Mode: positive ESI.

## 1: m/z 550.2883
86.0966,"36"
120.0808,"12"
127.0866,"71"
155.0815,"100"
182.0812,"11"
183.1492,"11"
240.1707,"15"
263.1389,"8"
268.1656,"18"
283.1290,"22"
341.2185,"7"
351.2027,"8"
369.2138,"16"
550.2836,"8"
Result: C26H40N5O8+; most likely C26H39N5O8 as [M+H]+. No structure assigned. Confidence 0.99. Elutes at 3.5 min.
Peak assignments: m/z 86.0966 C5H12N+; m/z 120.0808 C8H10N+; m/z 127.0866 C6H11N2O+; m/z 155.0815 C7H11N2O2+; m/z 182.0812 C9H12NO3+; m/z 183.1492 C10H19N2O+; m/z 240.1707 C12H22N3O2+; m/z 263.1389 C14H19N2O3+; m/z 268.1656 C13H22N3O3+; m/z 283.1290 C13H19N2O5+; m/z 369.2138 C17H29N4O5+; m/z 550.2836 C26H40N5O8+ precursor

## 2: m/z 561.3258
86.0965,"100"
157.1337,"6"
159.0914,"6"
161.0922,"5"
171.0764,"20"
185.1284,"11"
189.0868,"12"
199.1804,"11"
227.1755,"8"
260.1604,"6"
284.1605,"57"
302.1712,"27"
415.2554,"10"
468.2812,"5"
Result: C24H45N6O9+; most likely C24H44N6O9 as [M+H]+. No structure assigned. Confidence 0.99. Elutes at 3.6 min.
Peak assignments: m/z 86.0965 C5H12N+; m/z 157.1337 C8H17N2O+; m/z 159.0914 C10H11N2+; m/z 161.0922 C6H13N2O3+; m/z 171.0764 C7H11N2O3+; m/z 185.1284 C9H17N2O2+; m/z 189.0868 C7H13N2O4+; m/z 199.1804 C11H23N2O+; m/z 227.1755 C12H23N2O2+; m/z 260.1604 C11H22N3O4+; m/z 284.1605 C13H22N3O4+; m/z 302.1712 C13H24N3O5+; m/z 415.2554 C19H35N4O6+; m/z 468.2812 C22H38N5O6+ (C2H7NO3 lost)

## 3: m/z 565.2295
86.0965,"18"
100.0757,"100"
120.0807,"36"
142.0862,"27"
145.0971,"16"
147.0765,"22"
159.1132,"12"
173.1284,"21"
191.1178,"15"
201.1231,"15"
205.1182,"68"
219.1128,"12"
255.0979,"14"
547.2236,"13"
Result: Level 4: C32H31F3N2O4 | [M+H]+. Elutes at 3.6 min.
Peak assignments: m/z 86.0965 C5H12N+; m/z 100.0757 C5H10NO+; m/z 120.0807 C8H10N+; m/z 142.0862 C7H12NO2+; m/z 145.0971 C6H13N2O2+; m/z 147.0765 C5H11N2O3+; m/z 159.1132 C7H15N2O2+; m/z 173.1284 C8H17N2O2+; m/z 191.1178 C11H15N2O+; m/z 201.1231 C9H17N2O3+; m/z 205.1182 C8H17N2O4+; m/z 219.1128 C12H15N2O2+; m/z 255.0979 C17H13F2+

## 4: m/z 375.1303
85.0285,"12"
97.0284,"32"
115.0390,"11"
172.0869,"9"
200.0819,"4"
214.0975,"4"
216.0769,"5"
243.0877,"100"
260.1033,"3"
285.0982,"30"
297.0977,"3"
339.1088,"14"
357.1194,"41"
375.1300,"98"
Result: C17H19N4O6+; most likely C17H18N4O6 as [M+H]+. No structure assigned. Likely class: Pteridines and derivatives. Confidence 0.99. Elutes at 3.6 min.
Peak assignments: m/z 85.0285 C4H5O2+; m/z 97.0284 C5H5O2+; m/z 115.0390 C5H7O3+; m/z 172.0869 C10H10N3+; m/z 216.0769 C11H10N3O2+; m/z 243.0877 C12H11N4O2+; m/z 285.0982 C14H13N4O3+ (C3H6O3 lost); m/z 339.1088 C17H15N4O4+ (2 H2O lost); m/z 357.1194 C17H17N4O5+ (H2O lost); m/z 375.1300 C17H19N4O6+ precursor
Candidates for C17H18N4O6 [M+H]+, with the chance of each: Cc1cc2nc3c(=O)[nH]c(=O)nc-3n(CC(O)C(O)C(=O)CO)c2cc1C (30%); Cc1cc2nc3c(=O)[nH]c(=O)nc-3n(CC3OC(O)C(O)C3O)c2cc1C (12%); not listed (58%)

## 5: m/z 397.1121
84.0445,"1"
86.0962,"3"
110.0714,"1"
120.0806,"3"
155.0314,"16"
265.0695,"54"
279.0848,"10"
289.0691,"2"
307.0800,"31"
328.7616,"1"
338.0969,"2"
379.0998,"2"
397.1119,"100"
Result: C17H18N4NaO6+; most likely C17H18N4O6 as [M+Na]+. No structure assigned. Confidence 0.94. Elutes at 3.6 min.
Peak assignments: m/z 86.0962 C5H12N+; m/z 120.0806 C8H10N+; m/z 155.0314 C5H8NaO4+; m/z 265.0695 C12H10N4NaO2+; m/z 307.0800 C14H12N4NaO3+ (C3H6O3 lost); m/z 397.1119 C17H18N4NaO6+ precursor
Candidates for C17H18N4O6 [M+Na]+, with the chance of each: Cc1cc2nc3c(=O)[nH]c(=O)nc-3n(CC(O)C(O)C(=O)CO)c2cc1C (23%); not listed (77%)

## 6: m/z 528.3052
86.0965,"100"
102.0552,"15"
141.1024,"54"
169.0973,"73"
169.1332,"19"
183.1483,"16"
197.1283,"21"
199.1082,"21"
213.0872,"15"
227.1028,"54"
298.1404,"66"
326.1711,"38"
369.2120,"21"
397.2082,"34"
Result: C24H42N5O8+; most likely C24H41N5O8 as [M+H]+. No structure assigned. Confidence 1.00. Elutes at 3.6 min.
Peak assignments: m/z 86.0965 C5H12N+; m/z 102.0552 C4H8NO2+; m/z 141.1024 C7H13N2O+; m/z 169.0973 C8H13N2O2+; m/z 169.1332 C9H17N2O+; m/z 197.1283 C10H17N2O2+; m/z 199.1082 C9H15N2O3+; m/z 213.0872 C9H13N2O4+; m/z 227.1028 C10H15N2O4+; m/z 298.1404 C13H20N3O5+; m/z 326.1711 C15H24N3O5+; m/z 369.2120 C17H29N4O5+; m/z 397.2082 C18H29N4O6+

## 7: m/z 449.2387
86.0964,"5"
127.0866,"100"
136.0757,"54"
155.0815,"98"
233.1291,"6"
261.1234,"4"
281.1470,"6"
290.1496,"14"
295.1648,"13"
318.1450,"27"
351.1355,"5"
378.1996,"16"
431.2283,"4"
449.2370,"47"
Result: C22H33N4O6+; most likely C22H32N4O6 as [M+H]+. No structure assigned. Likely class: Polypeptides. Confidence 0.98. Elutes at 3.6 min.
Peak assignments: m/z 86.0964 C5H12N+; m/z 127.0866 C6H11N2O+; m/z 136.0757 C8H10NO+; m/z 155.0815 C7H11N2O2+; m/z 233.1291 C13H17N2O2+; m/z 261.1234 C14H17N2O3+; m/z 290.1496 C15H20N3O3+; m/z 295.1648 C15H23N2O4+; m/z 318.1450 C16H20N3O4+; m/z 449.2370 C22H33N4O6+ precursor
Candidates for C22H32N4O6 [M+H]+, with the chance of each: CCC(C)C(NC(=O)C(Cc1ccc(O)cc1)NC(=O)C1CCCN1C(=O)CN)C(=O)O (in silico) (9%); CC(C)CC(NC(=O)C(Cc1ccc(O)cc1)NC(=O)C1CCCN1C(=O)CN)C(=O)O (in silico) (6%); not listed (85%)

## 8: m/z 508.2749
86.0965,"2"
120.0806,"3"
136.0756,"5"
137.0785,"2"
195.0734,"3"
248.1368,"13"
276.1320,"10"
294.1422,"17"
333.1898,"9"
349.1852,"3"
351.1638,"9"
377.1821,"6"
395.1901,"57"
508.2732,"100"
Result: C22H39N5NaO7+; most likely C22H39N5O7 as [M+Na]+. No structure assigned. Confidence 0.99. Elutes at 3.7 min.
Peak assignments: m/z 86.0965 C5H12N+; m/z 120.0806 C8H10N+; m/z 136.0756 C8H10NO+; m/z 248.1368 C11H19N3NaO2+; m/z 276.1320 C12H19N3NaO3+; m/z 349.1852 C15H26N4NaO4+; m/z 351.1638 C14H24N4NaO5+; m/z 395.1901 C16H28N4NaO6+; m/z 508.2732 C22H39N5NaO7+ precursor

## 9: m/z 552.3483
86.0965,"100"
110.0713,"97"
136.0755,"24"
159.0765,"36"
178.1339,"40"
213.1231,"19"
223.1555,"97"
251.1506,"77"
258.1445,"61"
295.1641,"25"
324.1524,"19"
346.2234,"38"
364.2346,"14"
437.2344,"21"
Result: C26H46N7O6+; most likely C26H45N7O6 as [M+H]+. No structure assigned. Confidence 0.96. Elutes at 3.7 min.
Peak assignments: m/z 86.0965 C5H12N+; m/z 110.0713 C5H8N3+; m/z 136.0755 C8H10NO+; m/z 159.0765 C6H11N2O3+; m/z 178.1339 C10H16N3+; m/z 213.1231 C10H17N2O3+; m/z 223.1555 C11H19N4O+; m/z 251.1506 C12H19N4O2+; m/z 258.1445 C11H20N3O4+; m/z 364.2346 C18H30N5O3+

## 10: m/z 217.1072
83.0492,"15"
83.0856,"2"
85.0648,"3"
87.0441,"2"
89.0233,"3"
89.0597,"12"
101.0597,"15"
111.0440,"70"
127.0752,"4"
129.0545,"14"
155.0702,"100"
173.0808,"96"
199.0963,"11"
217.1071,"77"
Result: Composition C10H17O5+; not identified further. Confidence 0.99. Elutes at 3.7 min.
Peak assignments: m/z 83.0492 C5H7O+; m/z 89.0597 C4H9O2+; m/z 101.0597 C5H9O2+; m/z 111.0440 C6H7O2+; m/z 127.0752 C7H11O2+ (C3H6O3 lost); m/z 129.0545 C6H9O3+ (C4H8O2 lost); m/z 155.0702 C8H11O3+ (C2H6O2 lost); m/z 173.0808 C8H13O4+ (C2H4O lost); m/z 199.0963 C10H15O4+ (H2O lost); m/z 217.1071 C10H17O5+ precursor

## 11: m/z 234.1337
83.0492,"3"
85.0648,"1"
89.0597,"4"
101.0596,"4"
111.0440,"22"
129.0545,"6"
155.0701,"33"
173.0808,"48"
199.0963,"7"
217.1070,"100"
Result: Composition C10H20NO5+; not identified further. Confidence 1.00. Elutes at 3.7 min.
Peak assignments: m/z 89.0597 C4H9O2+; m/z 111.0440 C6H7O2+; m/z 129.0545 C6H9O3+; m/z 155.0701 C8H11O3+ (C2H9NO2 lost); m/z 173.0808 C8H13O4+ (C2H7NO lost); m/z 199.0963 C10H15O4+ (H2O + NH3 lost); m/z 217.1070 C10H17O5+ (NH3 lost)

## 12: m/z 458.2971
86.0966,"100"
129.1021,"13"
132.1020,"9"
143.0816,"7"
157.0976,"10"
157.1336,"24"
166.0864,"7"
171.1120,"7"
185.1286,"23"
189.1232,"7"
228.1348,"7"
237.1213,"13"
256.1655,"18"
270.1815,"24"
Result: C21H40N5O6+; most likely C21H39N5O6 as [M+H]+. No structure assigned. Likely class: Carboxylic acids and derivatives. Confidence 0.94. Elutes at 3.7 min.
Peak assignments: m/z 86.0966 C5H12N+; m/z 129.1021 C6H13N2O+; m/z 132.1020 C6H14NO2+; m/z 143.0816 C6H11N2O2+; m/z 157.0976 C7H13N2O2+; m/z 157.1336 C8H17N2O+; m/z 166.0864 C9H12NO2+; m/z 171.1120 C8H15N2O2+; m/z 185.1286 C9H17N2O2+; m/z 189.1232 C8H17N2O3+; m/z 228.1348 C10H18N3O3+; m/z 256.1655 C12H22N3O3+; m/z 270.1815 C13H24N3O3+

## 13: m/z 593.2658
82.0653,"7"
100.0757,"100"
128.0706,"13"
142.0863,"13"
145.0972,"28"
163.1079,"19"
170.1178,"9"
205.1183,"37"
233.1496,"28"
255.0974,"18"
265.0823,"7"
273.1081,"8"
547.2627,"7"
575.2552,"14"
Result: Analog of Aerobactin (CC(=O)N(O)CCCCC(NC(=O)CC(O)(CC(=O)NC(CCCCN(O)C(C)=O)C(=O)O)C(=O)O)C(=O)O); mass difference +28.0313, +C2H4. So [M+H]+ of C24H40N4O13. The scaffold is a hypothesis. Elutes at 3.8 min.
Peak assignments: m/z 82.0653 C5H8N+; m/z 100.0757 C5H10NO+; m/z 128.0706 C6H10NO2+; m/z 142.0863 C7H12NO2+; m/z 145.0972 C6H13N2O2+; m/z 163.1079 C6H15N2O3+; m/z 170.1178 C9H16NO2+; m/z 205.1183 C8H17N2O4+; m/z 233.1496 C10H21N2O4+; m/z 255.0974 C11H15N2O5+; m/z 265.0823 C12H13N2O5+; m/z 273.1081 C11H17N2O6+; m/z 547.2627 C23H39N4O11+ (CH2O2 lost); m/z 575.2552 C24H39N4O12+ (H2O lost)

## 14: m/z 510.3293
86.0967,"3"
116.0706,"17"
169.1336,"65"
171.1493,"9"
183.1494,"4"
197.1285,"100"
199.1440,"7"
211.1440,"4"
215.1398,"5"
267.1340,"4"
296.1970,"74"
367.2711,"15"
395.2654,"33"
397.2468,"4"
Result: C25H44N5O6+; most likely C25H43N5O6 as [M+H]+. No structure assigned. Confidence 0.97. Elutes at 3.8 min.
Peak assignments: m/z 116.0706 C5H10NO2+; m/z 169.1336 C9H17N2O+; m/z 171.1493 C9H19N2O+; m/z 183.1494 C10H19N2O+; m/z 197.1285 C10H17N2O2+; m/z 199.1440 C10H19N2O2+; m/z 215.1398 C10H19N2O3+; m/z 296.1970 C15H26N3O3+; m/z 367.2711 C19H35N4O3+; m/z 395.2654 C20H35N4O4+
Candidates for C25H43N5O6 [M+H]+, with the chance of each: CC(C)C(NC(=O)C1CCCN1)C(=O)NC(C(=O)NC(C(=O)N1CCCC1C(=O)O)C(C)C)C(C)C (in silico) (16%); CC(C)C(N)C(=O)NC(C(=O)N1CCCC1C(=O)NC(C(=O)N1CCCC1C(=O)O)C(C)C)C(C)C (8%); CC(C)C(N)C(=O)NC(C(=O)NC(C(=O)N1CCCC1C(=O)N1CCCC1C(=O)O)C(C)C)C(C)C (7%); not listed (69%)

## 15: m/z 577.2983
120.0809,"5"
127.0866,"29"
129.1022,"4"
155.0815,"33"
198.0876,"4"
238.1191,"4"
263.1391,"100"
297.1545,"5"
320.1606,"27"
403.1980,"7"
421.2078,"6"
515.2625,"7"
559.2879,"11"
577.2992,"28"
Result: C27H41N6O8+; most likely C27H40N6O8 as [M+H]+. No structure assigned. Confidence 0.98. Elutes at 3.8 min.
Peak assignments: m/z 120.0809 C8H10N+; m/z 127.0866 C6H11N2O+; m/z 129.1022 C6H13N2O+; m/z 155.0815 C7H11N2O2+; m/z 198.0876 C8H12N3O3+; m/z 238.1191 C11H16N3O3+; m/z 263.1391 C14H19N2O3+; m/z 297.1545 C12H25O8+; m/z 320.1606 C16H22N3O4+; m/z 403.1980 C20H27N4O5+; m/z 421.2078 C20H29N4O6+; m/z 515.2625 C25H35N6O6+ (C2H6O2 lost); m/z 559.2879 C27H39N6O7+ (H2O lost); m/z 577.2992 C27H41N6O8+ precursor
Candidates for C27H40N6O8 [M+H]+, with the chance of each: CC(C)C(N)C(=O)NCC(=O)NC(C(=O)NCC(=O)N1CCCC1C(=O)NC(Cc1ccccc1)C(=O)O)C(C)O (in silico) (16%); not listed (84%)

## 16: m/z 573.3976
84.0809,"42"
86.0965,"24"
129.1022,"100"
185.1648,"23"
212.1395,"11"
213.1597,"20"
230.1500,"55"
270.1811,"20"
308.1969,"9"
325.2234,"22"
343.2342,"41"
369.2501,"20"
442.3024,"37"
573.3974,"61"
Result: C27H53N6O7+; most likely C27H52N6O7 as [M+H]+. No structure assigned. Confidence 0.92. Elutes at 3.8 min.
Peak assignments: m/z 84.0809 C5H10N+; m/z 86.0965 C5H12N+; m/z 129.1022 C6H13N2O+; m/z 185.1648 C10H21N2O+; m/z 212.1395 C10H18N3O2+; m/z 213.1597 C11H21N2O2+; m/z 230.1500 C10H20N3O3+; m/z 270.1811 C13H24N3O3+; m/z 308.1969 C16H26N3O3+; m/z 343.2342 C16H31N4O4+; m/z 369.2501 C18H33N4O4+; m/z 442.3024 C21H40N5O5+; m/z 573.3974 C27H53N6O7+ precursor

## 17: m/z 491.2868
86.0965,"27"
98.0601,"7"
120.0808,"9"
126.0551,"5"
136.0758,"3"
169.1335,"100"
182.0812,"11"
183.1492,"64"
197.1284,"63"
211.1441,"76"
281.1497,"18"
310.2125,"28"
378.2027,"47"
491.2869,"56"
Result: C25H39N4O6+; most likely C25H38N4O6 as [M+H]+. No structure assigned. Likely class: Polypeptides. Confidence 1.00. Elutes at 3.8 min.
Peak assignments: m/z 86.0965 C5H12N+; m/z 98.0601 C5H8NO+; m/z 120.0808 C8H10N+; m/z 126.0551 C6H8NO2+; m/z 169.1335 C9H17N2O+; m/z 182.0812 C9H12NO3+; m/z 183.1492 C10H19N2O+; m/z 197.1284 C10H17N2O2+; m/z 211.1441 C11H19N2O2+; m/z 281.1497 C14H21N2O4+; m/z 310.2125 C16H28N3O3+; m/z 378.2027 C19H28N3O5+; m/z 491.2869 C25H39N4O6+ precursor
Candidates for C25H38N4O6 [M+H]+, with the chance of each: CC(C)CC(N)C(=O)N1CCCC1C(=O)NC(C(=O)NC(Cc1ccc(O)cc1)C(=O)O)C(C)C (in silico) (6%); CCC(C)C(N)C(=O)N1CCCC1C(=O)NC(C(=O)NC(Cc1ccc(O)cc1)C(=O)O)C(C)C (in silico) (6%); not listed (88%)

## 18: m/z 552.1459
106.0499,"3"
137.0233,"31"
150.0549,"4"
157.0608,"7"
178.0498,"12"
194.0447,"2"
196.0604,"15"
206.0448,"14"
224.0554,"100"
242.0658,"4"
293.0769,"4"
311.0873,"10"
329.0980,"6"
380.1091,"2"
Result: C23H26N3O13+; most likely C23H25N3O13 as [M+H]+. No structure assigned. Likely class: Peptidomimetics. Confidence 1.00. Elutes at 3.8 min.
Peak assignments: m/z 137.0233 C7H5O3+; m/z 157.0608 C6H9N2O3+; m/z 178.0498 C9H8NO3+; m/z 196.0604 C9H10NO4+; m/z 206.0448 C10H8NO4+; m/z 224.0554 C10H10NO5+; m/z 242.0658 C10H12NO6+; m/z 311.0873 C13H15N2O7+; m/z 329.0980 C13H17N2O8+
Candidates for C23H25N3O13 [M+H]+, with the chance of each: NC(CO)C(=O)OCC(NC(=O)c1cccc(O)c1O)C(=O)OCC(NC(=O)c1cccc(O)c1O)C(=O)O (23%); O=C(NC(COC(=O)C(CO)NC(=O)c1cccc(O)c1O)C(=O)NC(CO)C(=O)O)c1cccc(O)c1O (in silico) (3%); not listed (74%)

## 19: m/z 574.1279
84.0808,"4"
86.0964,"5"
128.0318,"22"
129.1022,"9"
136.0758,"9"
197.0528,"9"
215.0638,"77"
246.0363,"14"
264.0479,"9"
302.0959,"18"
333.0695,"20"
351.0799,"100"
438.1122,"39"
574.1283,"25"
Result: C23H25N3NaO13+; most likely C23H25N3O13 as [M+Na]+. No structure assigned. This ion alone may not settle the call. Confidence 0.93. Elutes at 3.9 min.
Peak assignments: m/z 84.0808 C5H10N+; m/z 86.0964 C5H12N+; m/z 128.0318 C3H7NNaO3+; m/z 129.1022 C6H13N2O+; m/z 136.0758 C8H10NO+; m/z 197.0528 C6H10N2NaO4+; m/z 215.0638 C6H12N2NaO5+; m/z 264.0479 C10H11NNaO6+; m/z 333.0695 C13H14N2NaO7+; m/z 351.0799 C13H16N2NaO8+; m/z 438.1122 C16H21N3NaO10+; m/z 574.1283 C23H25N3NaO13+ precursor

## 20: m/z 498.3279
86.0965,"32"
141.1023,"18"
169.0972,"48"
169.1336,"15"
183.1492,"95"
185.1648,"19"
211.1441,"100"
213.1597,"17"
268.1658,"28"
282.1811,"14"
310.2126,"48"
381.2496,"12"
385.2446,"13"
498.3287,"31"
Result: C24H44N5O6+; most likely C24H43N5O6 as [M+H]+. No structure assigned. Confidence 0.97. Elutes at 3.9 min.
Peak assignments: m/z 86.0965 C5H12N+; m/z 141.1023 C7H13N2O+; m/z 169.0972 C8H13N2O2+; m/z 169.1336 C9H17N2O+; m/z 183.1492 C10H19N2O+; m/z 185.1648 C10H21N2O+; m/z 211.1441 C11H19N2O2+; m/z 213.1597 C11H21N2O2+; m/z 268.1658 C13H22N3O3+; m/z 282.1811 C14H24N3O3+; m/z 310.2126 C16H28N3O3+; m/z 381.2496 C19H33N4O4+; m/z 385.2446 C18H33N4O5+; m/z 498.3287 C24H44N5O6+ precursor

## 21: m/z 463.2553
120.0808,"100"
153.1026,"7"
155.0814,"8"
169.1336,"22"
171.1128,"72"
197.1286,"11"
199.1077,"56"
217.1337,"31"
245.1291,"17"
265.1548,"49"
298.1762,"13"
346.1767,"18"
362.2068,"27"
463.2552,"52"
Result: C23H35N4O6+; most likely C23H34N4O6 as [M+H]+. No structure assigned. Confidence 1.00. Elutes at 3.9 min.
Peak assignments: m/z 120.0808 C8H10N+; m/z 153.1026 C8H13N2O+; m/z 155.0814 C7H11N2O2+; m/z 169.1336 C9H17N2O+; m/z 171.1128 C8H15N2O2+; m/z 197.1286 C10H17N2O2+; m/z 199.1077 C9H15N2O3+; m/z 217.1337 C13H17N2O+; m/z 245.1291 C14H17N2O2+; m/z 265.1548 C14H21N2O3+; m/z 298.1762 C14H24N3O4+; m/z 346.1767 C18H24N3O4+; m/z 362.2068 C19H28N3O4+; m/z 463.2552 C23H35N4O6+ precursor
Candidates for C23H34N4O6 [M+H]+, with the chance of each: CC(C)C(NC(=O)C1CCCN1C(=O)C(N)C(C)O)C(=O)NC(Cc1ccccc1)C(=O)O (in silico) (6%); CC(C)C(NC(=O)C(Cc1ccccc1)NC(=O)C1CCCN1C(=O)C(N)C(C)O)C(=O)O (in silico) (5%); not listed (89%)

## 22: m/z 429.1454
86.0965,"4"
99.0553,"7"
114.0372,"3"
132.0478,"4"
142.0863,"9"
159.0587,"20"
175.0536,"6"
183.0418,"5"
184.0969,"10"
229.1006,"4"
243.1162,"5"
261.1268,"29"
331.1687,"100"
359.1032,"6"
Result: C15H30N2O8PS+; most likely C15H29N2O8PS as [M+H]+. No structure assigned. Likely class: Carboxylic acids and derivatives. Confidence 0.95. Elutes at 3.9 min.
Peak assignments: m/z 99.0553 C4H7N2O+; m/z 142.0863 C7H12NO2+; m/z 159.0587 C6H11N2OS+; m/z 183.0418 C5H12O5P+; m/z 184.0969 C9H14NO3+; m/z 229.1006 C10H17N2O2S+; m/z 243.1162 C11H19N2O2S+; m/z 261.1268 C11H21N2O3S+; m/z 331.1687 C15H27N2O4S+ (H3PO4 lost); m/z 359.1032 C11H24N2O7PS+ (C4H6O lost)
Candidates for C15H29N2O8PS [M+H]+, with the chance of each: butanoyl-4'-phosphopantetheine, CCCC(=O)SCCNC(=O)CCNC(=O)C(O)C(C)(C)COP(=O)(O)O (48%); not listed (52%)

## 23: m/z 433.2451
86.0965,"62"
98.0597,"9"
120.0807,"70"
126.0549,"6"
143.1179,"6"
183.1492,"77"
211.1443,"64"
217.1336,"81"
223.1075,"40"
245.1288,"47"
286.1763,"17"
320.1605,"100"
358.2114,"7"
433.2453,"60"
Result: C22H33N4O5+; most likely C22H32N4O5 as [M+H]+. No structure assigned. Confidence 0.94. Elutes at 3.9 min.
Peak assignments: m/z 86.0965 C5H12N+; m/z 98.0597 C5H8NO+; m/z 120.0807 C8H10N+; m/z 126.0549 C6H8NO2+; m/z 143.1179 C7H15N2O+; m/z 183.1492 C10H19N2O+; m/z 211.1443 C11H19N2O2+; m/z 217.1336 C13H17N2O+; m/z 223.1075 C11H15N2O3+; m/z 245.1288 C14H17N2O2+; m/z 286.1763 C13H24N3O4+; m/z 320.1605 C16H22N3O4+; m/z 358.2114 C20H28N3O3+ (C2H5NO2 lost); m/z 433.2453 C22H33N4O5+ precursor
Candidates for C22H32N4O5 [M+H]+, with the chance of each: CCC(C)C(N)C(=O)N1CCCC1C(=O)NC(Cc1ccccc1)C(=O)NCC(=O)O (in silico) (13%); CC(C)CC(N)C(=O)N1CCCC1C(=O)NC(Cc1ccccc1)C(=O)NCC(=O)O (in silico) (7%); not listed (80%)

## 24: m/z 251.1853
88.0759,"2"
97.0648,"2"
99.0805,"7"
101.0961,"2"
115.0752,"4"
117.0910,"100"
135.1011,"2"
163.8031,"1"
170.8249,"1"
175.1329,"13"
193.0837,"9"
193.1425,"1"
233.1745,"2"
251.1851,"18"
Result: C12H27O5+; most likely C12H26O5 as [M+H]+. No structure assigned. Confidence 0.99. Elutes at 4.0 min.
Peak assignments: m/z 99.0805 C6H11O+; m/z 115.0752 C6H11O2+; m/z 117.0910 C6H13O2+; m/z 175.1329 C9H19O3+ (C3H8O2 lost); m/z 251.1851 C12H27O5+ precursor
Candidates for C12H26O5 [M+H]+, with the chance of each: CC(O)COCC(C)OC(C)COCC(C)O (29%); Tetrapropylene glycol, CC(O)COC(C)COC(C)COC(C)CO (18%); CC(O)COC(C)COCC(C)OCC(C)O (17%); 1-[2-[2-(2-hydroxypropoxy)propoxy]propoxy]propan-2-ol, CC(O)COCC(C)OCC(C)OCC(C)O (9%); 3-[3-[3-(3-hydroxypropoxy)propoxy]propoxy]propan-1-ol, OCCCOCCCOCCCOCCCO (9%); not listed (18%)

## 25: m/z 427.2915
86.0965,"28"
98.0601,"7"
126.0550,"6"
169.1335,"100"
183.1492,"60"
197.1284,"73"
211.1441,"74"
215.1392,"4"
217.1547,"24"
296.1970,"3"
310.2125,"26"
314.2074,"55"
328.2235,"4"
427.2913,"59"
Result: C21H39N4O5+; most likely C21H38N4O5 as [M+H]+. No structure assigned. Confidence 1.00. Elutes at 4.0 min.
Peak assignments: m/z 86.0965 C5H12N+; m/z 98.0601 C5H8NO+; m/z 126.0550 C6H8NO2+; m/z 169.1335 C9H17N2O+; m/z 183.1492 C10H19N2O+; m/z 197.1284 C10H17N2O2+; m/z 211.1441 C11H19N2O2+; m/z 217.1547 C10H21N2O3+; m/z 310.2125 C16H28N3O3+; m/z 314.2074 C15H28N3O4+; m/z 328.2235 C16H30N3O4+ (C5H9NO lost); m/z 427.2913 C21H39N4O5+ precursor
Candidates for C21H38N4O5 [M+H]+, with the chance of each: CCC(C)C(N)C(=O)N1CCCC1C(=O)NC(C(=O)NC(C(=O)O)C(C)C)C(C)C (in silico) (8%); CC(C)CC(N)C(=O)N1CCCC1C(=O)NC(C(=O)NC(C(=O)O)C(C)C)C(C)C (in silico) (7%); not listed (85%)

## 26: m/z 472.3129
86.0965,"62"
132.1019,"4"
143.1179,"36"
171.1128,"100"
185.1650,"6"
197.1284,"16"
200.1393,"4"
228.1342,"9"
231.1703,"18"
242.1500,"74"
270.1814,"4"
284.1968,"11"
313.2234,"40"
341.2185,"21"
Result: C22H42N5O6+; most likely C22H41N5O6 as [M+H]+. No structure assigned. Confidence 1.00. Elutes at 4.0 min.
Peak assignments: m/z 86.0965 C5H12N+; m/z 132.1019 C6H14NO2+; m/z 143.1179 C7H15N2O+; m/z 171.1128 C8H15N2O2+; m/z 185.1650 C10H21N2O+; m/z 197.1284 C10H17N2O2+; m/z 228.1342 C10H18N3O3+; m/z 231.1703 C11H23N2O3+; m/z 242.1500 C11H20N3O3+; m/z 284.1968 C14H26N3O3+; m/z 313.2234 C15H29N4O3+; m/z 341.2185 C16H29N4O4+

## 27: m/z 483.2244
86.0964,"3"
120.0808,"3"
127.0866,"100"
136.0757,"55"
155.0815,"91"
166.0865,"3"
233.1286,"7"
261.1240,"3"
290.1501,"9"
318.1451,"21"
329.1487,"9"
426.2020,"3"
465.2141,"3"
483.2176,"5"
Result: C25H31N4O6+; most likely C25H30N4O6 as [M+H]+. No structure assigned. Confidence 1.00. Elutes at 4.0 min.
Peak assignments: m/z 127.0866 C6H11N2O+; m/z 136.0757 C8H10NO+; m/z 155.0815 C7H11N2O2+; m/z 233.1286 C13H17N2O2+; m/z 290.1501 C15H20N3O3+; m/z 318.1451 C16H20N3O4+; m/z 329.1487 C18H21N2O4+
Candidates for C25H30N4O6 [M+H]+, with the chance of each: NCC(=O)N1CCCC1C(=O)NC(Cc1ccc(O)cc1)C(=O)NC(Cc1ccccc1)C(=O)O (in silico) (18%); not listed (82%)

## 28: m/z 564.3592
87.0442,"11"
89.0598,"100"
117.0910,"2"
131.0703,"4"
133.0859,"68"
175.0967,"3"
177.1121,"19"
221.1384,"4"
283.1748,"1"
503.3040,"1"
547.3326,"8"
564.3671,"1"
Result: Putatively dodecaethylene glycol (C24H50O13, [M+NH4]+): OCCOCCOCCOCCOCCOCCOCCOCCOCCOCCOCCOCCO Isomers are not excluded. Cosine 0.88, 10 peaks. Elutes at 4.0 min.
Peak assignments: m/z 87.0442 C4H7O2+; m/z 89.0598 C4H9O2+ (*CCOCCO); m/z 117.0910 C6H13O2+; m/z 131.0703 C6H11O3+; m/z 133.0859 C6H13O3+ (*CCOCCOCCO); m/z 175.0967 C8H15O4+; m/z 177.1121 C8H17O4+ (*CCOCCOCCOCCO); m/z 221.1384 C10H21O5+ (*CCOCCOCCOCCOCCO); m/z 547.3326 C24H51O13+ (NH3 lost)

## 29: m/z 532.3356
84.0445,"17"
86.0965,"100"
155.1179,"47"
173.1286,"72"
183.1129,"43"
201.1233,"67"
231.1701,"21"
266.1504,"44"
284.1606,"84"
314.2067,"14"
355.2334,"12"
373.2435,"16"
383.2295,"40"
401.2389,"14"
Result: C24H46N5O8+; most likely C24H45N5O8 as [M+H]+. No structure assigned. Confidence 1.00. Elutes at 4.0 min.
Peak assignments: m/z 84.0445 C4H6NO+; m/z 86.0965 C5H12N+; m/z 155.1179 C8H15N2O+; m/z 173.1286 C8H17N2O2+; m/z 183.1129 C9H15N2O2+; m/z 201.1233 C9H17N2O3+; m/z 231.1701 C11H23N2O3+; m/z 266.1504 C13H20N3O3+; m/z 284.1606 C13H22N3O4+; m/z 314.2067 C15H28N3O4+; m/z 373.2435 C17H33N4O5+; m/z 383.2295 C18H31N4O5+; m/z 401.2389 C18H33N4O6+

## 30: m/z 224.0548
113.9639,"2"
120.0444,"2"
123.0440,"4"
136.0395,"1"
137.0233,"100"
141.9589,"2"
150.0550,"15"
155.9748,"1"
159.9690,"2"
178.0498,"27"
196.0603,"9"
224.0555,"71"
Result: Best ion formula, uncertain: C10H10NO5+. Confidence 0.64. Elutes at 4.1 min.
Peak assignments: m/z 137.0233 C7H5O3+ (C3H5NO2 lost); m/z 150.0550 C8H8NO2+ (C2H2O3 lost); m/z 178.0498 C9H8NO3+ (CH2O2 lost); m/z 196.0603 C9H10NO4+ (CO lost); m/z 224.0555 C10H10NO5+ precursor

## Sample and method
Source: Escherichia coli
Acquired on: Q Exactive
Preparation in this study: Extracts of bacterial cultures analysed by LC-MS/MS on a Q Exactive for feature-based molecular networking.
Strain: Nissle
Dataset: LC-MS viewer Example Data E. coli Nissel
Tags: LC-MS viewer, Feature-based Molecular Networking, Metabolomics, Test Data, KO Mutant, E. coli Nissel
MassIVE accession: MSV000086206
